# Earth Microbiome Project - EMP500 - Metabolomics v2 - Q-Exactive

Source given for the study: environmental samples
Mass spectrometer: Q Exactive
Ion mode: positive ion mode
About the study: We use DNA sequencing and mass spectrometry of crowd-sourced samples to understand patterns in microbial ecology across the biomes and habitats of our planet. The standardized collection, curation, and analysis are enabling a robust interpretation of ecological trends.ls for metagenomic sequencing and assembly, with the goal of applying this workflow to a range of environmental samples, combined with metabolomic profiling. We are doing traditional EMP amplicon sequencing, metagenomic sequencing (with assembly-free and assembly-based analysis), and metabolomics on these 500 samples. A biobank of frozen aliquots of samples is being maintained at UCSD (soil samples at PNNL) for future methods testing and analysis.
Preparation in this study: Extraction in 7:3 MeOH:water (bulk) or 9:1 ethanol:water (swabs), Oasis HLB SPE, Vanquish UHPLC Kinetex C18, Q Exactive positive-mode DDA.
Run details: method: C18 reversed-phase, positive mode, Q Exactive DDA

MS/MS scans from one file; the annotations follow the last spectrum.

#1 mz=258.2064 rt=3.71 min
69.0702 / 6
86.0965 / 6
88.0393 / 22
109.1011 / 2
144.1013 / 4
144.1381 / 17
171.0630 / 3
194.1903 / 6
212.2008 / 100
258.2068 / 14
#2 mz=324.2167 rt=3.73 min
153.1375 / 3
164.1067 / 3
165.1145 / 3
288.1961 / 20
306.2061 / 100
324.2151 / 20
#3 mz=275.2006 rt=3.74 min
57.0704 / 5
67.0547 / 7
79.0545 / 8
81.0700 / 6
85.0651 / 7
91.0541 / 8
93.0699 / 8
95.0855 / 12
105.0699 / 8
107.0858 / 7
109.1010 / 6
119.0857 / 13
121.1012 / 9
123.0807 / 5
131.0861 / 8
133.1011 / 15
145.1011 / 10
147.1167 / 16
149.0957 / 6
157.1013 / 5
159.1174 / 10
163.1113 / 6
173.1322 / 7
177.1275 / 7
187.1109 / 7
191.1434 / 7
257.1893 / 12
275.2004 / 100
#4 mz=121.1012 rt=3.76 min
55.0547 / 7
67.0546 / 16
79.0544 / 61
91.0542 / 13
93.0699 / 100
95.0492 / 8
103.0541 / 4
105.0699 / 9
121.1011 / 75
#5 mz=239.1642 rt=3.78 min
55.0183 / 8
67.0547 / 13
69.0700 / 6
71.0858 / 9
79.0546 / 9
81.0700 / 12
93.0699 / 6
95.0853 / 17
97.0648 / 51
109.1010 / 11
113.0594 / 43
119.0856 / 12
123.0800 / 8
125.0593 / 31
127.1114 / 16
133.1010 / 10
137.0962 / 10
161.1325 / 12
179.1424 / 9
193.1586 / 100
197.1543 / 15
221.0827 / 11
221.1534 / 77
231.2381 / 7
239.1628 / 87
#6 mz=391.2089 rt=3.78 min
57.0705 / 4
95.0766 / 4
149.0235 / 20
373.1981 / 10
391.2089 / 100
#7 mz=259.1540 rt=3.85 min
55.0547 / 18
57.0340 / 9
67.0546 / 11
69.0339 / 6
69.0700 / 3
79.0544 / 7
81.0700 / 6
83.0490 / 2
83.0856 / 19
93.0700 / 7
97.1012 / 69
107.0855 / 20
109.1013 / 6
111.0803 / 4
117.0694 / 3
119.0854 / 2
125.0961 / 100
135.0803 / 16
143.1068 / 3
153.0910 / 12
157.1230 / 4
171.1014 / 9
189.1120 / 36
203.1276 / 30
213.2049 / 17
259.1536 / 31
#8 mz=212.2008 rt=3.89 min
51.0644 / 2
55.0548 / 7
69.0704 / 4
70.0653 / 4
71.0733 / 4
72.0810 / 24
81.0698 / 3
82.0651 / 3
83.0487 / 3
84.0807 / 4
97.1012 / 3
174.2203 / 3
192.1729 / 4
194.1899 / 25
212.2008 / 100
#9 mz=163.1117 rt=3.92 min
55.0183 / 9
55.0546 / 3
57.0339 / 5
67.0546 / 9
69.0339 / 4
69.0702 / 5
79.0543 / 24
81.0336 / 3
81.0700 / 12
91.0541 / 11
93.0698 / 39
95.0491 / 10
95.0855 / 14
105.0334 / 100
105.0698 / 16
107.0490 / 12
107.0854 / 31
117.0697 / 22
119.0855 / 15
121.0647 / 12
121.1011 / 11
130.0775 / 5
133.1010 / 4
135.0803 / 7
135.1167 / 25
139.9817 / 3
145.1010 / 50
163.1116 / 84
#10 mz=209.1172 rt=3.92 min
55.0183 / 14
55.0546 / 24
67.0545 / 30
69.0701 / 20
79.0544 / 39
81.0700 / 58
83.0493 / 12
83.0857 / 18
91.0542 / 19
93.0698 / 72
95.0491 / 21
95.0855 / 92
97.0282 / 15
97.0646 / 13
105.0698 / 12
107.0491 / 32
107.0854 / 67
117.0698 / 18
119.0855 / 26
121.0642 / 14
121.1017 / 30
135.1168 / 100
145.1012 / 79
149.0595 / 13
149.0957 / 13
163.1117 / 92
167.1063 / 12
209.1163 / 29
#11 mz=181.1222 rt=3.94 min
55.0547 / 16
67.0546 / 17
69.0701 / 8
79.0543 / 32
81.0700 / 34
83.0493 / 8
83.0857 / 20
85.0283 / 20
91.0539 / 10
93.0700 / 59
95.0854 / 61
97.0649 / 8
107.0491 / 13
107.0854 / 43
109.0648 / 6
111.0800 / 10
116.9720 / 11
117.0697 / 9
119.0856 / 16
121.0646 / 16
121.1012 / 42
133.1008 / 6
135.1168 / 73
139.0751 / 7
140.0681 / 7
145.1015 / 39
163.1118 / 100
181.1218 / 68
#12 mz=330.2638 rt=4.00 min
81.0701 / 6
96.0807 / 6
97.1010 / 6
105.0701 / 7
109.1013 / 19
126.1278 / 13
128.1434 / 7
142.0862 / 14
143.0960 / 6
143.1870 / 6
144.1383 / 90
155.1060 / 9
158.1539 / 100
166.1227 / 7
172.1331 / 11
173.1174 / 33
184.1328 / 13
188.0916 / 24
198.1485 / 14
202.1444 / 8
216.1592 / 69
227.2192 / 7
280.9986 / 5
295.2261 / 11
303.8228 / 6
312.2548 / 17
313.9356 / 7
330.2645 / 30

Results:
1 (258.2064): Likely formula C14H27NO3 ([M+H]+, ion C14H28NO3+). Class: Carboxylic acids and derivatives. (p = 0.95).
Peaks: 69.0702: C5H9+; 86.0965: C5H12N+; 88.0393: C3H6NO2+; 144.1013: C7H14NO2+; 144.1381: C8H18NO+; 194.1903: C13H24N+ (CH2O2 + H2O lost); 212.2008: C13H26NO+ (CH2O2 lost); 258.2068: C14H28NO3+ (precursor)
2 (324.2167): Likely formula C18H29NO4 ([M+H]+, ion C18H30NO4+).
Structure candidates for C18H29NO4 [M+H]+, most likely first: CCC(O)c1ccc(OCC(O)CN2CCCCC2)c(OC)c1: 13%; something else: 87%
Peaks: 288.1961: C18H26NO2+ (2 H2O lost); 306.2061: C18H28NO3+ (H2O lost); 324.2151: C18H30NO4+ (precursor)
3 (275.2006): The ion is C18H27O2+. Class: Fatty Acyls.
Peaks: 57.0704: C4H9+; 67.0547: C5H7+; 79.0545: C6H7+; 81.0700: C6H9+; 85.0651: C5H9O+; 91.0541: C7H7+; 93.0699: C7H9+; 95.0855: C7H11+; 105.0699: C8H9+; 107.0858: C8H11+; 109.1010: C8H13+; 119.0857: C9H11+; 123.0807: C8H11O+; 131.0861: C10H11+; 145.1011: C11H13+; 147.1167: C11H15+; 149.0957: C10H13O+; 157.1013: C12H13+; 159.1174: C12H15+; 163.1113: C11H15O+; 173.1322: C13H17+; 177.1275: C12H17O+ (C6H10O lost); 187.1109: C13H15O+ (C5H12O lost); 191.1434: C13H19O+ (C5H8O lost); 257.1893: C18H25O+ (H2O lost); 275.2004: C18H27O2+ (precursor)
4 (121.1012): The ion is C9H13+. (p = 1.00).
Peaks: 55.0547: C4H7+ (C5H6 lost); 67.0546: C5H7+ (C4H6 lost); 79.0544: C6H7+ (C3H6 lost); 91.0542: C7H7+ (C2H6 lost); 93.0699: C7H9+ (C2H4 lost); 105.0699: C8H9+ (CH4 lost)
5 (239.1642): The ion is C14H23O3+.
Structure candidates for C14H22O3 [M+H]+, most likely first: 3,4-Dimethyl-5-pentyl-2-furanpropanoic acid, CCCCCc1oc(CCC(=O)O)c(C)c1C: 7%; something else: 93%
Peaks: 55.0183: C3H3O+; 67.0547: C5H7+; 69.0700: C5H9+; 71.0858: C5H11+; 79.0546: C6H7+; 81.0700: C6H9+; 93.0699: C7H9+; 95.0853: C7H11+; 97.0648: C6H9O+; 109.1010: C8H13+; 113.0594: C6H9O2+; 119.0856: C9H11+; 123.0800: C8H11O+; 125.0593: C7H9O2+; 127.1114: C8H15O+; 137.0962: C9H13O+; 161.1325: C12H17+ (C2H6O3 lost); 179.1424: C12H19O+ (C2H4O2 lost); 193.1586: C13H21O+ (CH2O2 lost); 197.1543: C12H21O2+ (C2H2O lost); 221.1534: C14H21O2+ (H2O lost); 239.1628: C14H23O3+ (precursor)
6 (391.2089): The ion is C20H32NaO6+. (p = 0.98).
Peaks: 57.0705: C4H9+; 149.0235: C8H5O3+; 373.1981: C20H30NaO5+ (H2O lost); 391.2089: C20H32NaO6+ (precursor)
7 (259.1540): Level 3: related to the [M+H]+ ion of Diethyl 2-methyl-3-oxosuccinate, CCOC(=O)C(=O)C(C)C(=O)OCC, with +C4H8 (+56.0626 Da). (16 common, 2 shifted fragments) Ion C13H23O5+, neutral C13H22O5. The link is tentative.
Peaks: 55.0547: C4H7+; 57.0340: C3H5O+; 67.0546: C5H7+; 69.0339: C4H5O+; 69.0700: C5H9+; 79.0544: C6H7+; 81.0700: C6H9+; 83.0856: C6H11+; 93.0700: C7H9+; 97.1012: C7H13+; 107.0855: C8H11+; 125.0961: C8H13O+; 135.0803: C9H11O+; 153.0910: C9H13O2+; 157.1230: C9H17O2+; 203.1276: C10H19O4+ (C3H4O lost); 259.1536: C13H23O5+ (precursor)
8 (212.2008): Likely formula C13H25NO ([M+H]+, ion C13H26NO+). (p = 0.78).
Peaks: 55.0548: C4H7+; 69.0704: C5H9+; 70.0653: C4H8N+; 72.0810: C4H10N+; 81.0698: C6H9+; 82.0651: C5H8N+; 83.0487: C5H7O+; 84.0807: C5H10N+; 97.1012: C7H13+; 194.1899: C13H24N+ (H2O lost); 212.2008: C13H26NO+ (precursor)
9 (163.1117): The ion is C11H15O+.
Peaks: 55.0183: C3H3O+; 57.0339: C3H5O+; 67.0546: C5H7+ (C6H8O lost); 69.0702: C5H9+ (C6H6O lost); 79.0543: C6H7+ (C5H8O lost); 81.0700: C6H9+ (C5H6O lost); 91.0541: C7H7+ (C4H8O lost); 93.0698: C7H9+ (C4H6O lost); 95.0491: C6H7O+ (C5H8 lost); 95.0855: C7H11+ (C4H4O lost); 105.0334: C7H5O+ (C4H10 lost); 105.0698: C8H9+ (C3H6O lost); 107.0490: C7H7O+ (C4H8 lost); 107.0854: C8H11+ (C3H4O lost); 117.0697: C9H9+ (C2H6O lost); 119.0855: C9H11+ (C2H4O lost); 121.0647: C8H9O+ (C3H6 lost); 135.0803: C9H11O+ (C2H4 lost); 145.1010: C11H13+ (H2O lost); 163.1116: C11H15O+ (precursor)
10 (209.1172): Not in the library, but it fragments like Dihydroactinidiolide (CC1(C)CCCC2(C)OC(=O)C=C12) offset by +27.9949 = +CO. 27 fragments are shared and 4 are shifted. Ion C12H17O3+, neutral C12H16O3. The formula is firmer than the structure.
Peaks: 55.0183: C3H3O+; 55.0546: C4H7+; 67.0545: C5H7+; 69.0701: C5H9+; 79.0544: C6H7+; 81.0700: C6H9+; 83.0493: C5H7O+; 91.0542: C7H7+; 93.0698: C7H9+; 95.0491: C6H7O+; 95.0855: C7H11+; 97.0282: C5H5O2+; 97.0646: C6H9O+; 105.0698: C8H9+; 107.0491: C7H7O+; 107.0854: C8H11+; 117.0698: C9H9+ (C3H8O3 lost); 119.0855: C9H11+ (C3H6O3 lost); 121.0642: C8H9O+ (C4H8O2 lost); 145.1012: C11H13+ (CH2O2 + H2O lost); 149.0595: C9H9O2+ (C3H8O lost); 149.0957: C10H13O+ (C2H4O2 lost); 163.1117: C11H15O+ (CH2O2 lost); 209.1163: C12H17O3+ (precursor)
11 (181.1222): Likely formula C11H16O2 ([M+H]+, ion C11H17O2+).
Peaks: 55.0547: C4H7+; 67.0546: C5H7+; 69.0701: C5H9+; 79.0543: C6H7+; 81.0700: C6H9+; 83.0493: C5H7O+ (C6H10O lost); 83.0857: C6H11+ (C5H6O2 lost); 85.0283: C4H5O2+ (C7H12 lost); 91.0539: C7H7+ (C4H10O2 lost); 93.0700: C7H9+ (C4H8O2 lost); 95.0854: C7H11+ (C4H6O2 lost); 97.0649: C6H9O+ (C5H8O lost); 107.0491: C7H7O+ (C4H10O lost); 107.0854: C8H11+ (C3H6O2 lost); 109.0648: C7H9O+ (C4H8O lost); 111.0800: C7H11O+ (C4H6O lost); 117.0697: C9H9+ (C2H8O2 lost); 119.0856: C9H11+ (C2H6O2 lost); 121.0646: C8H9O+ (C3H8O lost); 139.0751: C8H11O2+ (C3H6 lost); 145.1015: C11H13+ (2 H2O lost); 163.1118: C11H15O+ (H2O lost); 181.1218: C11H17O2+ (precursor)
12 (330.2638): The ion is C18H36NO4+. (p = 0.92).
Peaks: 81.0701: C6H9+; 96.0807: C6H10N+; 97.1010: C7H13+; 105.0701: C8H9+; 109.1013: C8H13+; 126.1278: C8H16N+; 128.1434: C8H18N+; 142.0862: C7H12NO2+; 144.1383: C8H18NO+; 155.1060: C9H15O2+; 158.1539: C9H20NO+; 166.1227: C10H16NO+; 172.1331: C9H18NO2+; 173.1174: C9H17O3+; 184.1328: C10H18NO2+; 188.0916: C8H14NO4+; 198.1485: C11H20NO2+; 202.1444: C10H20NO3+; 216.1592: C11H22NO3+; 295.2261: C18H31O3+ (H2O + NH3 lost); 330.2645: C18H36NO4+ (precursor)
